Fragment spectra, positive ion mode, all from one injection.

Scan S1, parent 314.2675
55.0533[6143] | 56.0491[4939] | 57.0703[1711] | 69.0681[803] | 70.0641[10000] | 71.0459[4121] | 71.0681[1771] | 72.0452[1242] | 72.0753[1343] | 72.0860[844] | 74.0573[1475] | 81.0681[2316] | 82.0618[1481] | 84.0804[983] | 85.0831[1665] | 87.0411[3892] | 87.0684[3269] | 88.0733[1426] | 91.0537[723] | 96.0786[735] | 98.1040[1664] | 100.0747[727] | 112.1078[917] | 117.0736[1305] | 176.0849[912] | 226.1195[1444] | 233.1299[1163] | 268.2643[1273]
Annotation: Composition C18H36NO3+; not identified further. RT = 2.1 min.
Peak formulas, by exact mass: 55.0533 = C4H7+ | 56.0491 = C3H6N+ | 57.0703 = C4H9+ | 69.0681 = C5H9+ | 70.0641 = C4H8N+ | 72.0452 = C3H6NO+ | 81.0681 = C6H9+ | 84.0804 = C5H10N+ | 91.0537 = C7H7+ | 100.0747 = C5H10NO+ | 268.2643 = C17H34NO+ (loss of CH2O2)

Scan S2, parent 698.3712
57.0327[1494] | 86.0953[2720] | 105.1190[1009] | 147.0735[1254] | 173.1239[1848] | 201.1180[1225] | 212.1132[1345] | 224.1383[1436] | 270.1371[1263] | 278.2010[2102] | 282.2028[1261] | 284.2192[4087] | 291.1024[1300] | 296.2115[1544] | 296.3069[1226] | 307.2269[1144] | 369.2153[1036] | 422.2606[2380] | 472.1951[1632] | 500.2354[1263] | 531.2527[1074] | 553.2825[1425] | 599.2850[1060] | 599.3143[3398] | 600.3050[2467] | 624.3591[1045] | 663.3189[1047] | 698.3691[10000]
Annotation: Level 4: C38H45F2N9O2 | [M+H]+. RT = 2.1 min.
Peak formulas, by exact mass: 57.0327 = C3H5O+ | 86.0953 = C5H12N+ | 212.1132 = C8H14N5O2+ | 296.3069 = C18H38N3+ | 698.3691 = C38H46F2N9O2+ (precursor)

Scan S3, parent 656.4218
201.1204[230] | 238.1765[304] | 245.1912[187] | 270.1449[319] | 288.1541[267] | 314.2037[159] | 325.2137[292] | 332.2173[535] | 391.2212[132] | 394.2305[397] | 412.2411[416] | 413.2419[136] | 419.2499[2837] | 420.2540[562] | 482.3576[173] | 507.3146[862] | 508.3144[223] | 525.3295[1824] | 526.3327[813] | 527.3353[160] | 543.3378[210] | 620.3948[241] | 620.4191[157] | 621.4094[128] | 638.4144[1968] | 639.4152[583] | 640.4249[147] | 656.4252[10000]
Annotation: Likely formula C32H57N5O9 ([M+H]+, ion C32H58N5O9+). RT = 2.3 min.
Peak formulas, by exact mass: 238.1765 = C9H24N3O4+ | 245.1912 = C17H25O+ | 270.1449 = C12H20N3O4+ | 288.1541 = C12H22N3O5+ | 332.2173 = C15H30N3O5+ | 507.3146 = C26H43N4O6+ | 620.3948 = C32H54N5O7+ (loss of 2 H2O) | 638.4144 = C32H56N5O8+ (loss of H2O) | 656.4252 = C32H58N5O9+ (precursor)

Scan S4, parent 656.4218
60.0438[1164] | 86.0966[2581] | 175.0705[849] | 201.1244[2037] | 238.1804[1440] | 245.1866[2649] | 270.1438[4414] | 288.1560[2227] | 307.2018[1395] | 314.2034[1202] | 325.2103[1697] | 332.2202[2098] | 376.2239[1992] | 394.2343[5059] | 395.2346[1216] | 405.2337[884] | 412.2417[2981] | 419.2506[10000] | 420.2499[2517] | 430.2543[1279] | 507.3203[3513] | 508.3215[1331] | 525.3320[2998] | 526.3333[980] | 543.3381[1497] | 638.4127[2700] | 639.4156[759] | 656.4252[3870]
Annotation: Likely formula C32H57N5O9 ([M+H]+, ion C32H58N5O9+). RT = 2.3 min.
Peak formulas, by exact mass: 60.0438 = C2H6NO+ | 86.0966 = C5H12N+ | 175.0705 = C6H11N2O4+ | 201.1244 = C9H17N2O3+ | 238.1804 = C14H24NO2+ | 245.1866 = C12H25N2O3+ | 270.1438 = C12H20N3O4+ | 376.2239 = C20H30N3O4+ | 394.2343 = C20H32N3O5+ | 395.2346 = C17H35N2O8+ | 420.2499 = C22H34N3O5+ | 430.2543 = C20H36N3O7+ | 638.4127 = C32H56N5O8+ (loss of H2O) | 656.4252 = C32H58N5O9+ (precursor)

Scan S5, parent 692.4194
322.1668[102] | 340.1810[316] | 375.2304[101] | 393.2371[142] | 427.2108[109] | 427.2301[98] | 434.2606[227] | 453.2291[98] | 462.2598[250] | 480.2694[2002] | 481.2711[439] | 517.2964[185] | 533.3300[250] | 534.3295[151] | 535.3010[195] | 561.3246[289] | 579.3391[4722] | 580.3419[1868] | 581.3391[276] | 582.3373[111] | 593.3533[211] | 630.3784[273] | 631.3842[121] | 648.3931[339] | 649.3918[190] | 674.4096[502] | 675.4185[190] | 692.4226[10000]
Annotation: Likely formula C33H59N5O9 ([M+Na]+, ion C33H59N5NaO9+). Class: Peptidomimetics. RT = 2.4 min.
Candidates for C33H59N5O9 [M+Na]+, with the chance of each: 41% Stephensiolide I, CCCCCCCCCCCC(=O)NC1C(=O)NC(CO)C(=O)NC(CO)C(=O)NC(C(C)C)C(=O)NC(C(C)CC)C(=O)OC1C | 59% other
Peak formulas, by exact mass: 674.4096 = C33H57N5NaO8+ (loss of H2O) | 692.4226 = C33H59N5NaO9+ (precursor)

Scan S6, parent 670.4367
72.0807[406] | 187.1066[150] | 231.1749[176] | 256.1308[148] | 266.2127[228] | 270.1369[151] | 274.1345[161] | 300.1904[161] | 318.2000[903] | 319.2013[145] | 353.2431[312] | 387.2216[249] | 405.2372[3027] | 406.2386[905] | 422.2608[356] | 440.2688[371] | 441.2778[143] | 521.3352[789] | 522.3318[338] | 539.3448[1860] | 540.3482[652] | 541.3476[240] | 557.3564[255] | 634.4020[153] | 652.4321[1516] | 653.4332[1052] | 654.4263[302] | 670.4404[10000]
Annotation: Likely formula C33H59N5O9 ([M+H]+, ion C33H60N5O9+). Class: Peptidomimetics. RT = 2.4 min.
Candidates for C33H59N5O9 [M+H]+, with the chance of each: 31% Stephensiolide I, CCCCCCCCCCCC(=O)NC1C(=O)NC(CO)C(=O)NC(CO)C(=O)NC(C(C)C)C(=O)NC(C(C)CC)C(=O)OC1C | 69% other
Peak formulas, by exact mass: 72.0807 = C4H10N+ | 187.1066 = C8H15N2O3+ | 231.1749 = C16H23O+ | 266.2127 = C16H28NO2+ | 300.1904 = C14H26N3O4+ | 318.2000 = C14H28N3O5+ | 387.2216 = C17H31N4O6+ | 440.2688 = C17H38N5O8+ | 441.2778 = C19H41N2O9+ | 652.4321 = C33H58N5O8+ (loss of H2O) | 670.4404 = C33H60N5O9+ (precursor)

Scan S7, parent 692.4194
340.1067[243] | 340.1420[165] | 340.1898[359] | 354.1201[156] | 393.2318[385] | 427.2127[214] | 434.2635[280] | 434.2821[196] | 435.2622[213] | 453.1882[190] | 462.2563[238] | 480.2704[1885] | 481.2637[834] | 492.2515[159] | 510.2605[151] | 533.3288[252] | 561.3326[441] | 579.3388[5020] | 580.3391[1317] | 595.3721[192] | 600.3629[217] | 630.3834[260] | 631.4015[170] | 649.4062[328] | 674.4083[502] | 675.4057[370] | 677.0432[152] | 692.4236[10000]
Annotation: Likely formula C33H59N5O9 ([M+Na]+, ion C33H59N5NaO9+). RT = 2.4 min.
Candidates for C33H59N5O9 [M+Na]+, with the chance of each: 41% Stephensiolide I, CCCCCCCCCCCC(=O)NC1C(=O)NC(CO)C(=O)NC(CO)C(=O)NC(C(C)C)C(=O)NC(C(C)CC)C(=O)OC1C | 59% other
Peak formulas, by exact mass: 427.2127 = C17H32N4NaO7+ | 674.4083 = C33H57N5NaO8+ (loss of H2O) | 692.4236 = C33H59N5NaO9+ (precursor)

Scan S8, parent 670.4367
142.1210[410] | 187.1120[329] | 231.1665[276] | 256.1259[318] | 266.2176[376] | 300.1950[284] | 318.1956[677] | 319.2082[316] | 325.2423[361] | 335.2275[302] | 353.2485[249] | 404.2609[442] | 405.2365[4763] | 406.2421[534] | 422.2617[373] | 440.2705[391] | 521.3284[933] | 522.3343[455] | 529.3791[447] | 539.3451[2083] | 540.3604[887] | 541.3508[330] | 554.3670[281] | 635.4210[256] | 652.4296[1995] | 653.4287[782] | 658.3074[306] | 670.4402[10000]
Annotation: Likely formula C33H59N5O9 ([M+H]+, ion C33H60N5O9+). Class: Peptidomimetics. RT = 2.4 min.
Candidates for C33H59N5O9 [M+H]+, with the chance of each: 30% Stephensiolide I, CCCCCCCCCCCC(=O)NC1C(=O)NC(CO)C(=O)NC(CO)C(=O)NC(C(C)C)C(=O)NC(C(C)CC)C(=O)OC1C | 70% other
Peak formulas, by exact mass: 187.1120 = C13H15O+ | 266.2176 = C10H28N5O3+ | 300.1950 = C19H26NO2+ | 318.1956 = C21H24N3+ | 319.2082 = C16H31O6+ | 325.2423 = C13H33N4O5+ | 335.2275 = C14H31N4O5+ | 353.2485 = C24H33O2+ | 521.3284 = C27H45N4O6+ | 652.4296 = C33H58N5O8+ (loss of H2O) | 670.4402 = C33H60N5O9+ (precursor)

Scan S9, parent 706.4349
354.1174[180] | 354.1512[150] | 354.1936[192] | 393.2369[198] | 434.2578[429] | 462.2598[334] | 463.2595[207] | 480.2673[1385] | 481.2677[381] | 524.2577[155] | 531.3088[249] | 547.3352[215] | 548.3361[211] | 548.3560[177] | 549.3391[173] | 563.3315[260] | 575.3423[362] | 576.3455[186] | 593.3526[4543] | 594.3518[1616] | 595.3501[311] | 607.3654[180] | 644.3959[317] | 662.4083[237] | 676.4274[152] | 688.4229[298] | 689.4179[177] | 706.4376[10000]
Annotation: Likely formula C34H61N5O9 ([M+Na]+, ion C34H61N5NaO9+). Class: Peptidomimetics. RT = 2.5 min.
Candidates for C34H61N5O9 [M+Na]+, with the chance of each: 18% Stephensiolide K, CCCCCCCCCCCC(=O)NC1C(=O)NC(CO)C(=O)NC(CO)C(=O)NC(C(C)CC)C(=O)NC(C(C)CC)C(=O)OC1C | 3% CCCCCCC1CC(=O)NC(CC(C)C)C(=O)NC(CO)C(=O)NC(C(C)O)C(=O)NC(CC(C)C)C(=O)NC(C(C)CC)C(=O)O1 (in silico) | 79% other
Peak formulas, by exact mass: 688.4229 = C34H59N5NaO8+ (loss of H2O) | 706.4376 = C34H61N5NaO9+ (precursor)

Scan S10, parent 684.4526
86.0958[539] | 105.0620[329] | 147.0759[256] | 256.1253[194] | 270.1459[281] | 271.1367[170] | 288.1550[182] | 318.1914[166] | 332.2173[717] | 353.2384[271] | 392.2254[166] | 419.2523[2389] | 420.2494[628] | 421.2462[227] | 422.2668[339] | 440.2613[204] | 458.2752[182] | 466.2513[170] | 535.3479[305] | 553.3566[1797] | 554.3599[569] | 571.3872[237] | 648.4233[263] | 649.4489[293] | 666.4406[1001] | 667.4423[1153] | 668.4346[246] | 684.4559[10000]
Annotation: Likely formula C34H61N5O9 ([M+H]+, ion C34H62N5O9+). RT = 2.5 min.
Peak formulas, by exact mass: 86.0958 = C5H12N+ | 147.0759 = C5H11N2O3+ | 256.1253 = C6H18N5O6+ | 288.1550 = C12H22N3O5+ | 332.2173 = C15H30N3O5+ | 353.2384 = C14H33N4O6+ | 420.2494 = C22H34N3O5+ | 421.2462 = C21H33N4O5+ | 422.2668 = C22H36N3O5+ | 458.2752 = C23H40NO8+ | 666.4406 = C34H60N5O8+ (loss of H2O) | 684.4559 = C34H62N5O9+ (precursor)

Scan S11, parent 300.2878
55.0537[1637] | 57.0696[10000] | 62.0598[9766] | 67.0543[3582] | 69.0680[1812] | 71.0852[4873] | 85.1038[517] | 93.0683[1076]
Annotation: N-acylethanolamine; NAE 16:0; C18H37NO2; [M+H]+. RT = 2.8 min.
Peak formulas, by exact mass: 55.0537 = C4H7+ | 57.0696 = C4H9+ | 62.0598 = C2H8NO+ | 67.0543 = C5H7+ | 71.0852 = C5H11+ | 93.0683 = C7H9+

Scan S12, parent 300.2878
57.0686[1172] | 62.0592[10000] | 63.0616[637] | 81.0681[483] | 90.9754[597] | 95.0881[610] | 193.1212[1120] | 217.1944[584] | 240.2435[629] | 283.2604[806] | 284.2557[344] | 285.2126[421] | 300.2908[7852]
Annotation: Lipid: NAE 16:0 (C18H37NO2, [M+H]+). RT = 2.8 min.
Peak formulas, by exact mass: 57.0686 = C4H9+ | 62.0592 = C2H8NO+ | 81.0681 = C6H9+ | 283.2604 = C18H35O2+ (loss of NH3) | 300.2908 = C18H38NO2+ (precursor)

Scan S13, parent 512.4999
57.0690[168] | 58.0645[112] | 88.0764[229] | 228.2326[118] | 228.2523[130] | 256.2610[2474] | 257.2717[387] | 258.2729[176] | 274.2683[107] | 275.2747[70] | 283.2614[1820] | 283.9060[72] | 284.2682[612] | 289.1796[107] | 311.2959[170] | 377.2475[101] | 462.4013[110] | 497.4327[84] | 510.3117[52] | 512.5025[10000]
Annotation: Composition C32H66NO3+; not identified further. Class: Fatty Acyls. RT = 3.2 min.
Peak formulas, by exact mass: 57.0690 = C4H9+ | 58.0645 = C3H8N+ | 88.0764 = C4H10NO+ | 228.2326 = C14H30NO+ | 256.2610 = C16H34NO+ | 283.2614 = C18H35O2+ | 311.2959 = C20H39O2+ | 512.5025 = C32H66NO3+ (precursor)

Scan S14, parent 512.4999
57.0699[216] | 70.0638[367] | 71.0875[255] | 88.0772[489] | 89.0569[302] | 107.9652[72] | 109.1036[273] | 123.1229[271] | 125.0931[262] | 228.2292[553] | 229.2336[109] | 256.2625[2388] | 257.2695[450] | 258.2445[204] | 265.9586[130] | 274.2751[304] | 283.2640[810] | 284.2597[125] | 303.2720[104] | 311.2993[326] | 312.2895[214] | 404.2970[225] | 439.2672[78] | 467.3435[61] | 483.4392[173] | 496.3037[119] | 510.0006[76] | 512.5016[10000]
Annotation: Composition C32H66NO3+; not identified further. RT = 3.3 min.
Peak formulas, by exact mass: 57.0699 = C4H9+ | 70.0638 = C4H8N+ | 228.2292 = C14H30NO+ | 256.2625 = C16H34NO+ | 258.2445 = C15H32NO2+ | 274.2751 = C16H36NO2+ | 283.2640 = C18H35O2+ | 284.2597 = C17H34NO2+ | 312.2895 = C19H38NO2+ | 512.5016 = C32H66NO3+ (precursor)

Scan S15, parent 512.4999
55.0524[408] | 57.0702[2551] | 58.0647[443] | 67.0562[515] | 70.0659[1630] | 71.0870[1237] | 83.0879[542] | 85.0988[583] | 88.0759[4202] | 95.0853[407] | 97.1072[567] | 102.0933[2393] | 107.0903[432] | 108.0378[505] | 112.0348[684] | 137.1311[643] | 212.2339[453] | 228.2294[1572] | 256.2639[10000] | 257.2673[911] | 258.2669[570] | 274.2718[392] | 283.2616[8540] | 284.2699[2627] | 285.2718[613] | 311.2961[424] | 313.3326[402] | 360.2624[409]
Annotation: Composition C32H66NO3+; not identified further. RT = 3.3 min.
Peak formulas, by exact mass: 55.0524 = C4H7+ | 57.0702 = C4H9+ | 58.0647 = C3H8N+ | 70.0659 = C4H8N+ | 88.0759 = C4H10NO+ | 95.0853 = C7H11+ | 137.1311 = C10H17+ | 228.2294 = C14H30NO+ | 256.2639 = C16H34NO+ | 283.2616 = C18H35O2+ | 311.2961 = C20H39O2+

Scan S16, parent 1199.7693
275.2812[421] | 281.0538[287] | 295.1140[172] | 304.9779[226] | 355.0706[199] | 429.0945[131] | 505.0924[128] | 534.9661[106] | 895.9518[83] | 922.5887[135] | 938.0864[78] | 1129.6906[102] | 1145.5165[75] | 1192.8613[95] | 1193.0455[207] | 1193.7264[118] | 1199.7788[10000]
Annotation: Not annotated. RT = 3.4 min

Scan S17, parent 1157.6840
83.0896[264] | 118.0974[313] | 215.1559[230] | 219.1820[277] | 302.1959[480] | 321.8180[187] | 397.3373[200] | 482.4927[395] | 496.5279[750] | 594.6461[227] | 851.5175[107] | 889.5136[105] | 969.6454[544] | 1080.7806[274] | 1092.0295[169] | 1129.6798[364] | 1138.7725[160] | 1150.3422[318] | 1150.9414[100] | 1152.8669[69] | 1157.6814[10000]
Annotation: No annotation. RT = 3.4 min

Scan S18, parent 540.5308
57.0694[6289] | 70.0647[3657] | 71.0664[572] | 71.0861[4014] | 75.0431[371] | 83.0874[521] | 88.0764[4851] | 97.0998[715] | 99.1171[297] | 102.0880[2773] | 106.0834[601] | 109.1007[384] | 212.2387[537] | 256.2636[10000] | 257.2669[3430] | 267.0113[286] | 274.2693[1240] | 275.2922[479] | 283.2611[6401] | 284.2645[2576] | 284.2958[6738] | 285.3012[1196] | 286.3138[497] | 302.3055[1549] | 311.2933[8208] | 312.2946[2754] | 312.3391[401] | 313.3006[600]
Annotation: Composition C34H70NO3+; not identified further. RT = 3.5 min.
Peak formulas, by exact mass: 57.0694 = C4H9+ | 70.0647 = C4H8N+ | 71.0861 = C5H11+ | 88.0764 = C4H10NO+ | 97.0998 = C7H13+ | 212.2387 = C14H30N+ | 256.2636 = C16H34NO+ | 283.2611 = C18H35O2+ | 284.2958 = C18H38NO+ | 302.3055 = C18H40NO2+ | 311.2933 = C20H39O2+

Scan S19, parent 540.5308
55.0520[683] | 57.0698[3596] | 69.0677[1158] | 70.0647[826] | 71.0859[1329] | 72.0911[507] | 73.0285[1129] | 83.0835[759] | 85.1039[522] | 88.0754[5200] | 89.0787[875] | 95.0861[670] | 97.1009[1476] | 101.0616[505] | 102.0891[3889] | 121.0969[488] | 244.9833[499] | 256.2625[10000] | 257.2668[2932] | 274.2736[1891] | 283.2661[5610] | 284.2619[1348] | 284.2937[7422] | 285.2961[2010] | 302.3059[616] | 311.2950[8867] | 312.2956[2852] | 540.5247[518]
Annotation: Composition C34H70NO3+; not identified further. RT = 3.6 min.
Peak formulas, by exact mass: 57.0698 = C4H9+ | 70.0647 = C4H8N+ | 71.0859 = C5H11+ | 73.0285 = C3H5O2+ | 88.0754 = C4H10NO+ | 95.0861 = C7H11+ | 97.1009 = C7H13+ | 256.2625 = C16H34NO+ | 274.2736 = C16H36NO2+ | 284.2937 = C18H38NO+ | 302.3059 = C18H40NO2+ | 311.2950 = C20H39O2+

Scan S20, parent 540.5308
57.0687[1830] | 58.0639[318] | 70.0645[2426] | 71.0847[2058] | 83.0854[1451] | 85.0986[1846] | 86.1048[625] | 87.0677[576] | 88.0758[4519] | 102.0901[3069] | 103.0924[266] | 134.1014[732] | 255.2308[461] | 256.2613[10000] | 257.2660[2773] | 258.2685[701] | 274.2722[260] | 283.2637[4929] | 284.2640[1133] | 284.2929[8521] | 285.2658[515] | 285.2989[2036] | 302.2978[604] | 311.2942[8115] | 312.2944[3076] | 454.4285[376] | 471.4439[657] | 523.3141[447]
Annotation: Composition C34H70NO3+; not identified further. RT = 3.6 min.
Peak formulas, by exact mass: 57.0687 = C4H9+ | 70.0645 = C4H8N+ | 71.0847 = C5H11+ | 83.0854 = C6H11+ | 88.0758 = C4H10NO+ | 102.0901 = C5H12NO+ | 255.2308 = C16H31O2+ | 256.2613 = C16H34NO+ | 283.2637 = C18H35O2+ | 284.2929 = C18H38NO+ | 311.2942 = C20H39O2+

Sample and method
Organism or sample type: Antarctic bacteria
Instrument: Agilent QTOF
Treatment: untreated control
Medium: YES
Data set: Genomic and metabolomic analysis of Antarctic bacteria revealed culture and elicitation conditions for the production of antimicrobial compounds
